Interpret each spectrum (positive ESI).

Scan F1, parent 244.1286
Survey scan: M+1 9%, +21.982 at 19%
65.886 (5), 70.065 (100, C4H8N+), 85.936 (5), 115.131 (5), 127.086 (10, C6H11N2O+), 141.102 (17, C7H13N2O+), 169.096 (7, C8H13N2O2+ (C2H5NO2 lost)), 176.040 (5), 178.221 (5), 244.128 (5, C10H18N3O4+ (precursor))
Identity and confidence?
C10H18N3O4+; most likely C10H17N3O4 as [M+H]+. No structure assigned. Eluted at 587 s. CE 35.
Candidates for C10H17N3O4 [M+H]+, with the chance of each: Gly-Pro-Ala, CC(NC(=O)C1CCCN1C(=O)CN)C(=O)O 0.21; Pro-Ala-Gly, CC(NC(=O)C1CCCN1)C(=O)NCC(=O)O 0.05; something else 0.74

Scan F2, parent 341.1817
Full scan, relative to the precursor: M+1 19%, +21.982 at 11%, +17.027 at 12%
70.065 (100, C4H8N+), 116.070 (61, C5H10NO2+), 141.102 (38, C7H13N2O+), 169.096 (27, C8H13N2O2+), 172.070 (10, C6H10N3O3+), 173.092 (68, C7H13N2O3+), 226.118 (18, C10H16N3O3+), 244.129 (13, C10H18N3O4+ (C5H7NO lost)), 324.817 (12), 341.182 (20, C15H25N4O5+ (precursor))
What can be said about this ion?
C15H25N4O5+; most likely C15H24N4O5 as [M+H]+. No structure assigned. Likely class: Polypeptides. Eluted at 589 s. CE 35.
Candidates for C15H24N4O5 [M+H]+, with the chance of each: CC(NC(=O)C1CCCN1)C(=O)NCC(=O)N1CCCC1C(=O)O (in silico) 0.23; something else 0.77

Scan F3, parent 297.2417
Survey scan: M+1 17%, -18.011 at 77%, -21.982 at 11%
67.054 (74, C5H7+), 74.000 (68), 81.070 (100, C6H9+), 107.085 (75, C8H11+), 247.856 (65)
Which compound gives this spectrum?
The ion is C18H33O3+. Eluted at 597 s. CE 35.

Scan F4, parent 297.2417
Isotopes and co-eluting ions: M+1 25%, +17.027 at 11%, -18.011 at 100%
81.070 (100, C6H9+), 84.980 (72), 93.069 (79, C7H9+), 95.085 (69, C7H11+), 279.231 (98, C18H31O2+ (H2O lost))
Identity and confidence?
The ion is C18H33O3+. Eluted at 605 s. CE 35.

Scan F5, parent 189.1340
60.055 (21), 70.065 (100, C4H8N+), 130.086 (23, C6H12NO2+ (CH5N3 lost)), 172.092 (9)
Annotation?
C7H17N4O2+; most likely C7H16N4O2 as [M+H]+. No structure assigned. Likely class: Carboxylic acids and derivatives. Eluted at 611 s. CE 35.
Candidates for C7H16N4O2 [M+H]+, with the chance of each: Arginine methyl ester, COC(=O)C(N)CCCN=C(N)N 0.23; something else 0.77

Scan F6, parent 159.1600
64.977 (21), 71.060 (21, C3H7N2+ (C4H12N2 lost)), 72.080 (100, C4H10N+ (C3H9N3 lost)), 88.087 (39, C3H10N3+ (C4H9N lost)), 90.976 (40), 117.041 (17)
Annotation?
C7H19N4+; most likely C7H18N4 as [M+H]+. No structure assigned. Likely class: Organonitrogen compounds. Eluted at 616 s. CE 35.
Candidates for C7H18N4 [M+H]+, with the chance of each: CN(C)C(=N)NCCCCN (in silico) 0.20; CCNC(=N)NCCCCN 0.07; something else 0.73

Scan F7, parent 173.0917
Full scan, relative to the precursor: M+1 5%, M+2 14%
54.931 (7), 70.065 (100, C4H8N+), 116.070 (94, C5H10NO2+ (C2H3NO lost)), 128.049 (7), 173.092 (9, C7H13N2O3+ (precursor))
What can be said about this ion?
The ion is C7H13N2O3+. Likely class: Carboxylic acids and derivatives. Possibly formed in the source. Eluted at 616 s. CE 35.

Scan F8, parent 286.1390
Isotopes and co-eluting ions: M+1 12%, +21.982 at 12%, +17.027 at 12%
70.065 (17, C4H8N+), 86.060 (100, C4H8NO+), 116.070 (50, C5H10NO2+), 123.856 (17), 143.081 (26, C6H11N2O2+), 171.076 (27, C7H11N2O3+), 173.092 (47, C7H13N2O3+), 224.167 (16), 267.776 (15), 286.139 (19, C12H20N3O5+ (precursor))
Annotation?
The ion is C12H20N3O5+. Likely class: Carboxylic acids and derivatives. Eluted at 617 s. CE 35.

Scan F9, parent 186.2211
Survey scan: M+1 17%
57.070 (100, C4H9+), 71.085 (57, C5H11+), 95.067 (48), 132.956 (43), 186.220 (69, C12H28N+ (precursor))
Best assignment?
The ion is C12H28N+. Likely class: Organonitrogen compounds. Eluted at 623 s. CE 35.

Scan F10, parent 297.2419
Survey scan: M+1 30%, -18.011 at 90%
68.034 (67), 69.069 (100, C5H9+), 81.069 (94, C6H9+), 93.070 (71, C7H9+), 109.101 (61, C8H13+), 118.057 (65), 204.147 (74), 279.233 (73)
Which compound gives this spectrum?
The ion is C18H33O3+. Eluted at 626 s. CE 35.
Candidates for C18H36O5 [M+H-2H2O]+, with the chance of each: Isophloionolic acid, O=C(O)CCCCCCCC(O)C(O)CCCCCCCCO 0.14; something else 0.86

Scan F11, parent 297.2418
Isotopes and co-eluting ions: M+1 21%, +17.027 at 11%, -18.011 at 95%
57.060 (62), 57.070 (80, C4H9+), 57.951 (65), 67.054 (75, C5H7+), 73.025 (69), 86.891 (62), 183.138 (100, C11H19O2+), 279.231 (72, C18H31O2+ (H2O lost))
What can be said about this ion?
The ion is C18H33O3+. Eluted at 638 s. CE 35.
Candidates for C18H34O4 [M+H-H2O]+, with the chance of each: Dibutyl sebacate, CCCCOC(=O)CCCCCCCCC(=O)OCCCC 0.35; something else 0.65

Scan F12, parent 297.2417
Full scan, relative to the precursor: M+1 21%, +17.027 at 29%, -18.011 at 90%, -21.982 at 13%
67.054 (100, C5H7+), 69.070 (54, C5H9+), 70.017 (53), 95.945 (56), 153.838 (54), 183.137 (79, C11H19O2+), 218.038 (54)
Annotation?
The ion is C18H33O3+. Eluted at 645 s. CE 35.
Candidates for C18H34O4 [M+H-H2O]+, with the chance of each: Dibutyl sebacate, CCCCOC(=O)CCCCCCCCC(=O)OCCCC 0.30; something else 0.70

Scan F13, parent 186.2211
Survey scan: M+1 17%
54.032 (36), 57.070 (100, C4H9+), 71.047 (40), 71.085 (50, C5H11+), 129.089 (41), 186.221 (86, C12H28N+ (precursor))
Identity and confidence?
The ion is C12H28N+. Likely class: Organonitrogen compounds. Eluted at 652 s. CE 35.

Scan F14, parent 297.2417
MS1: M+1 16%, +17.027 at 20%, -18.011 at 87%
57.070 (81, C4H9+), 59.932 (68), 67.054 (84, C5H7+), 81.070 (97, C6H9+), 95.085 (100, C7H11+), 102.039 (67), 113.090 (66), 183.138 (83, C11H19O2+)
Identity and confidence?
The ion is C18H33O3+. Eluted at 656 s. CE 35.

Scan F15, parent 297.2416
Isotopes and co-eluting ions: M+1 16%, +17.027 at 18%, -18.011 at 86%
57.070 (89, C4H9+), 69.067 (75), 71.099 (79), 81.070 (100, C6H9+), 95.085 (68, C7H11+), 110.937 (57), 121.100 (59, C9H13+), 183.137 (82, C11H19O2+), 223.978 (63), 279.230 (82, C18H31O2+ (H2O lost))
Identity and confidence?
The ion is C18H33O3+. Eluted at 661 s. CE 35.

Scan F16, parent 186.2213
57.070 (100, C4H9+), 69.885 (56), 71.085 (82, C5H11+), 186.221 (93, C12H28N+ (precursor))
Identity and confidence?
The ion is C12H28N+. Likely class: Organonitrogen compounds. Eluted at 682 s. CE 35.

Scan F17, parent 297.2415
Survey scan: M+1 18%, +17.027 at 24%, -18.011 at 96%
63.987 (64), 67.054 (78, C5H7+), 69.070 (81, C5H9+), 69.966 (67), 81.070 (91, C6H9+), 93.070 (73, C7H9+), 95.085 (74, C7H11+), 115.154 (58), 183.137 (100, C11H19O2+), 279.232 (68)
Best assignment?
The ion is C18H33O3+. Eluted at 688 s. CE 35.

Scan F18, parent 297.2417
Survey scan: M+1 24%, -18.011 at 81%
57.070 (90, C4H9+), 63.054 (63), 67.054 (97, C5H7+), 69.070 (100, C5H9+), 81.069 (72, C6H9+), 83.085 (70, C6H11+), 95.023 (76), 95.085 (95, C7H11+), 163.099 (68), 183.138 (82, C11H19O2+)
Best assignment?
The ion is C18H33O3+. Eluted at 691 s. CE 35.
Candidates for C18H34O4 [M+H-H2O]+, with the chance of each: Dimethyl hexadecanedioate, COC(=O)CCCCCCCCCCCCCCC(=O)OC 0.12; something else 0.88

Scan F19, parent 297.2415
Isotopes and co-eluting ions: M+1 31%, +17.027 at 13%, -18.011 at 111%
57.070 (53, C4H9+), 65.902 (61), 81.069 (100, C6H9+), 93.070 (59, C7H9+), 95.085 (69, C7H11+), 183.137 (90, C11H19O2+)
Best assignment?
The ion is C18H33O3+. Eluted at 694 s. CE 35.

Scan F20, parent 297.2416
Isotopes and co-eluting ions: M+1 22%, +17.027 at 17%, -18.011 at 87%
67.054 (86, C5H7+), 67.977 (73), 93.069 (92, C7H9+), 95.085 (100, C7H11+), 146.092 (75), 279.232 (95, C18H31O2+ (H2O lost))
Which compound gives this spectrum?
The ion is C18H33O3+. Eluted at 703 s. CE 35.

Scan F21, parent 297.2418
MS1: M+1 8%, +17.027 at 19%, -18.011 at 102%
58.086 (47), 81.070 (44, C6H9+), 95.085 (100, C7H11+), 132.903 (40), 183.137 (58, C11H19O2+), 198.776 (49), 262.970 (41)
Identity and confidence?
The ion is C18H33O3+. Eluted at 706 s. CE 35.

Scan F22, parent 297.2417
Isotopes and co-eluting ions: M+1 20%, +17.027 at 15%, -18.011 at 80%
67.054 (45, C5H7+), 69.070 (44, C5H9+), 81.070 (100, C6H9+), 121.101 (45, C9H13+), 132.935 (51), 155.035 (46), 229.745 (50), 268.157 (48), 275.117 (45), 279.231 (76, C18H31O2+ (H2O lost))
Best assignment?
The ion is C18H33O3+. Eluted at 713 s. CE 35.

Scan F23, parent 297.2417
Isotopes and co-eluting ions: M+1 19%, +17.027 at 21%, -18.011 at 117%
67.054 (59, C5H7+), 81.070 (85, C6H9+), 83.055 (52), 95.085 (100, C7H11+), 105.043 (46), 141.984 (48), 290.873 (49)
Annotation?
The ion is C18H33O3+. Eluted at 716 s. CE 35.

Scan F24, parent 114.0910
55.054 (27, C4H7+ (C2H5NO lost)), 56.968 (20), 114.091 (100, C6H12NO+ (precursor))
What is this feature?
The ion is C6H12NO+. Another ion of the same compound would help confirm this. Eluted at 733 s. CE 35.

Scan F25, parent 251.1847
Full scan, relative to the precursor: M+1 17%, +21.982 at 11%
57.033 (12, C3H5O+), 59.049 (100, C3H7O+), 98.984 (59), 127.049 (11), 130.881 (11), 134.003 (10)
Best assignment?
C12H27O5+; most likely C12H26O5 as [M+H]+. No structure assigned. Likely class: Organooxygen compounds. Eluted at 734 s. CE 35.
Candidates for C12H26O5 [M+H]+, with the chance of each: Tetrapropylene glycol, CC(O)COC(C)COC(C)COC(C)CO 0.46; 3-[3-[3-(3-hydroxypropoxy)propoxy]propoxy]propan-1-ol, OCCCOCCCOCCCOCCCO 0.10; CC(O)COCC(C)OC(C)COCC(C)O 0.06; CC(O)COC(C)COCC(C)OCC(C)O 0.06; 1-[2-[2-(2-hydroxypropoxy)propoxy]propoxy]propan-2-ol, CC(O)COCC(C)OCC(C)OCC(C)O 0.06; something else 0.26

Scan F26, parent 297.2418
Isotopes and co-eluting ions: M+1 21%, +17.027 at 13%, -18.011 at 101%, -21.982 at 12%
57.070 (68, C4H9+), 69.070 (61, C5H9+), 76.977 (58), 81.070 (61, C6H9+), 86.872 (55), 90.102 (53), 95.085 (100, C7H11+), 109.100 (69, C8H13+), 183.137 (93, C11H19O2+), 279.232 (77, C18H31O2+ (H2O lost))
Identity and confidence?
The ion is C18H33O3+. Likely class: Fatty Acyls. Eluted at 738 s. CE 35.

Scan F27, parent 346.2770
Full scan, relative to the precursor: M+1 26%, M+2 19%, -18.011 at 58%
74.096 (10, C4H12N+), 75.026 (29, C3H7S+), 93.036 (100, C3H9OS+), 117.073 (30, C6H13S+), 304.230 (72, C16H34NO2S+ (C3H6 lost)), 311.660 (12)
What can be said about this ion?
Level 4: C19H39NO2S | [M+H]+. Eluted at 758 s. CE 35.

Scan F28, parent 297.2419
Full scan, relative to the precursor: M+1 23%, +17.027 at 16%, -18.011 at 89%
69.070 (85, C5H9+), 81.070 (100, C6H9+), 95.085 (85, C7H11+), 173.830 (74), 180.135 (73), 183.138 (81, C11H19O2+), 194.081 (61), 233.225 (72, C17H29+ (CH2O2 + H2O lost)), 246.039 (66)
What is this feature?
The ion is C18H33O3+. Eluted at 759 s. CE 35.

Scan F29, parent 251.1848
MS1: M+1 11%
57.033 (13, C3H5O+), 59.049 (100, C3H7O+), 93.938 (13), 98.984 (78)
What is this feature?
C12H27O5+; most likely C12H26O5 as [M+H]+. No structure assigned. Likely class: Organooxygen compounds. Eluted at 761 s. CE 35.
Candidates for C12H26O5 [M+H]+, with the chance of each: Tetrapropylene glycol, CC(O)COC(C)COC(C)COC(C)CO 0.46; 3-[3-[3-(3-hydroxypropoxy)propoxy]propoxy]propan-1-ol, OCCCOCCCOCCCOCCCO 0.10; CC(O)COCC(C)OC(C)COCC(C)O 0.06; CC(O)COC(C)COCC(C)OCC(C)O 0.06; 1-[2-[2-(2-hydroxypropoxy)propoxy]propoxy]propan-2-ol, CC(O)COCC(C)OCC(C)OCC(C)O 0.06; something else 0.26

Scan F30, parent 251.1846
59.049 (100, C3H7O+), 72.966 (13), 98.984 (63), 117.091 (16, C6H13O2+), 136.924 (15), 210.099 (13)
What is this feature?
C12H27O5+; most likely C12H26O5 as [M+H]+. No structure assigned. Likely class: Organooxygen compounds. Eluted at 764 s. CE 35.
Candidates for C12H26O5 [M+H]+, with the chance of each: Tetrapropylene glycol, CC(O)COC(C)COC(C)COC(C)CO 0.46; 3-[3-[3-(3-hydroxypropoxy)propoxy]propoxy]propan-1-ol, OCCCOCCCOCCCOCCCO 0.10; CC(O)COCC(C)OC(C)COCC(C)O 0.06; CC(O)COC(C)COCC(C)OCC(C)O 0.06; 1-[2-[2-(2-hydroxypropoxy)propoxy]propoxy]propan-2-ol, CC(O)COCC(C)OCC(C)OCC(C)O 0.06; something else 0.26

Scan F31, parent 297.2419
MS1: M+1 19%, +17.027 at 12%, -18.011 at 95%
67.054 (95, C5H7+), 69.070 (99, C5H9+), 72.944 (58), 73.952 (58), 81.070 (95, C6H9+), 105.039 (64), 183.138 (80, C11H19O2+), 232.927 (71), 279.231 (100, C18H31O2+ (H2O lost))
What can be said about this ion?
The ion is C18H33O3+. Eluted at 770 s. CE 35.

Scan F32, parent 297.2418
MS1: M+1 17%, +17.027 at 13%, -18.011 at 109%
57.070 (49, C4H9+), 67.054 (45, C5H7+), 69.070 (40, C5H9+), 80.980 (40), 81.069 (64, C6H9+), 84.909 (44), 95.085 (49, C7H11+), 119.977 (44), 279.231 (100, C18H31O2+ (H2O lost))
What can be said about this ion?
The ion is C18H33O3+. Eluted at 773 s. CE 35.

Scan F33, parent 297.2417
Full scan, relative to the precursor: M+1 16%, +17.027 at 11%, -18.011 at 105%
57.070 (67, C4H9+), 81.070 (100, C6H9+), 183.137 (70, C11H19O2+), 193.213 (53), 243.210 (63, C18H27+ (3 H2O lost)), 244.298 (53), 250.227 (56)
What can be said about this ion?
The ion is C18H33O3+. Eluted at 781 s. CE 35.

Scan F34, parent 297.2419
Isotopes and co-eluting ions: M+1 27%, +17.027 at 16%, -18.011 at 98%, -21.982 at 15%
80.079 (61), 81.069 (76, C6H9+), 93.070 (68, C7H9+), 243.299 (64), 279.230 (100, C18H31O2+ (H2O lost))
What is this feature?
The ion is C18H33O3+. Eluted at 787 s. CE 35.

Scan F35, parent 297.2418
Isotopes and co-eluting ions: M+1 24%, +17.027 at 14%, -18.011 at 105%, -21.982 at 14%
81.070 (100, C6H9+), 95.085 (73, C7H11+), 139.858 (62), 157.967 (63), 161.082 (67), 183.138 (89, C11H19O2+)
Best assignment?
The ion is C18H33O3+. Eluted at 791 s. CE 35.

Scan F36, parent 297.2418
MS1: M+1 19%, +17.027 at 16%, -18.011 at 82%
93.070 (66, C7H9+), 95.085 (100, C7H11+), 156.159 (58), 183.137 (75, C11H19O2+), 195.041 (60), 266.310 (64)
What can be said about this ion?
The ion is C18H33O3+. Eluted at 797 s. CE 35.

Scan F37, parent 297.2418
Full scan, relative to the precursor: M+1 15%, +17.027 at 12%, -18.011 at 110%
69.070 (81, C5H9+), 75.078 (53), 81.069 (80, C6H9+), 82.887 (60), 83.085 (58, C6H11+), 93.992 (60), 121.102 (65, C9H13+), 183.137 (100, C11H19O2+), 232.927 (80)
Identity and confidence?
The ion is C18H33O3+. Eluted at 808 s. CE 35.

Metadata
Organism: Homo sapiens
Acquired on: Obitrap ID-X Tribrid
Sample: decomposition stage: Skeletonised; material: tibial bone; method: HILIC, positive ESI, metabolomics; time: 872 days post-mortem; clinical group: deceased body donor
Title: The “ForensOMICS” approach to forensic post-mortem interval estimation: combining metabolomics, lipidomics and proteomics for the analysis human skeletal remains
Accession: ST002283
